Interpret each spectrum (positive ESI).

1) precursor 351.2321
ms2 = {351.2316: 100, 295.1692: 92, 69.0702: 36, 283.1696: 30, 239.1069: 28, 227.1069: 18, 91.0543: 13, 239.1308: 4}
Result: [M+H]+, C24H30O2, CC(C)=CCc1c(O)cc(CCc2ccccc2)c(CC=C(C)C)c1O, 2,4-bis(3-methylbut-2-enyl)-5-(2-phenylethyl)benzene-1,3-diol [level 2] Stereochemistry is not determined. Observed at 15.0 min.
Annotated peaks: 69.0702 C5H9+ from *CC=C(C)C | 91.0543 C7H7+ benzyl/tropylium | 227.1069 C15H15O2+ | 239.1069 C16H15O2+ | 283.1696 C19H23O2+ | 295.1692 C20H23O2+ | 351.2316 precursor

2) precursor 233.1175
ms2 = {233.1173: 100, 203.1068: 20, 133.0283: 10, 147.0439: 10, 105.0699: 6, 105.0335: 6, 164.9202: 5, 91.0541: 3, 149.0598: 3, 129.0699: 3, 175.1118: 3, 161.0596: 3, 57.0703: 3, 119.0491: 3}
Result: Ion formula C14H17O3+; adduct and structure open. Observed at 15.0 min.
Annotated peaks: 57.0703 C4H9+ | 91.0541 C7H7+ | 105.0335 C7H5O+ | 105.0699 C8H9+ | 119.0491 C8H7O+ | 129.0699 C10H9+ | 133.0283 C8H5O2+ | 147.0439 C9H7O2+ | 149.0598 C9H9O2+ | 161.0596 C10H9O2+ | 175.1118 C12H15O+ | 203.1068 C13H15O2+ | 233.1173 precursor

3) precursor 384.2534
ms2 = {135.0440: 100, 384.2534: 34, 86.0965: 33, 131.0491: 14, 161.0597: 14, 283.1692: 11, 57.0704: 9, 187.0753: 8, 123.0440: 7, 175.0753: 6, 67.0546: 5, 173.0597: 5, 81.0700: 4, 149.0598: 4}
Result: Neutral formula C24H33NO3 ([M+H]+); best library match guineensine, SMILES CC(C)CNC(=O)C=CC=CCCCCCCC=Cc1ccc2c(c1)OCO2. Branching and double-bond position are not determined by this spectrum. Observed at 15.3 min.
Annotated peaks: 57.0704 C4H9+ | 67.0546 C5H7+ | 81.0700 C6H9+ | 86.0965 C5H12N+ | 123.0440 C7H7O2+ | 131.0491 C9H7O+ | 135.0440 C8H7O2+ | 149.0598 C9H9O2+ | 161.0597 C10H9O2+ | 173.0597 C11H9O2+ | 175.0753 C11H11O2+ | 187.0753 C12H11O2+ | 283.1692 C19H23O2+ | 384.2534 precursor

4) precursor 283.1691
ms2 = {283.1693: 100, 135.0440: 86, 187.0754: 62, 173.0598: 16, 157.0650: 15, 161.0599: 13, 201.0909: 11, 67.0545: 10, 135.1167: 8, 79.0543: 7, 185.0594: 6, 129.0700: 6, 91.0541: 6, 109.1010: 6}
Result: Ion formula C19H23O2+; adduct and structure open. Observed at 15.4 min.
Chance of each structure for C19H24O3 [M+H-H2O]+: CC12CCC3c4cc5c(cc4CCC3C1CCC2O)OCO5 (0.09) | CC12CCC3c4ccc(O)c(C=O)c4CCC3C1CCC2O (0.05) | other (0.86)
Annotated peaks: 67.0545 C5H7+ | 79.0543 C6H7+ | 91.0541 C7H7+ | 109.1010 C8H13+ | 129.0700 C10H9+ | 135.0440 C8H7O2+ | 135.1167 C10H15+ | 157.0650 C11H9O+ | 161.0599 C10H9O2+ | 173.0598 C11H9O2+ | 185.0594 C12H9O2+ | 187.0754 C12H11O2+ | 201.0909 C13H13O2+ | 283.1693 precursor

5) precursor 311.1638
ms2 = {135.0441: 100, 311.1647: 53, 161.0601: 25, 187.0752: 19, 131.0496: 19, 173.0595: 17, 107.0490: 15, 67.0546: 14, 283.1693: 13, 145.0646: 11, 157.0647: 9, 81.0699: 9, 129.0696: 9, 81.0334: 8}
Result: Ion formula C20H23O3+; adduct and structure open. Observed at 15.4 min.
Annotated peaks: 67.0546 C5H7+ | 81.0334 C5H5O+ | 81.0699 C6H9+ | 107.0490 C7H7O+ | 129.0696 C10H9+ | 131.0496 C9H7O+ | 135.0441 C8H7O2+ | 145.0646 C10H9O+ | 157.0647 C11H9O+ | 161.0601 C10H9O2+ | 173.0595 C11H9O2+ | 187.0752 C12H11O2+ | 283.1693 C19H23O2+ | 311.1647 precursor

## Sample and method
Instrument: Q Exactive
Run type: standard
Material: NIH natural products library pooled plates 8, 10, 18, 20, 28
Method: ddMS2 collision energy 20 eV with in-source fragmentation
Study: IIN - Benchmarking dataset - NIH Natural Products - Dilutions and in-source fragmentation experiments
Tags: Benchmarking
Repository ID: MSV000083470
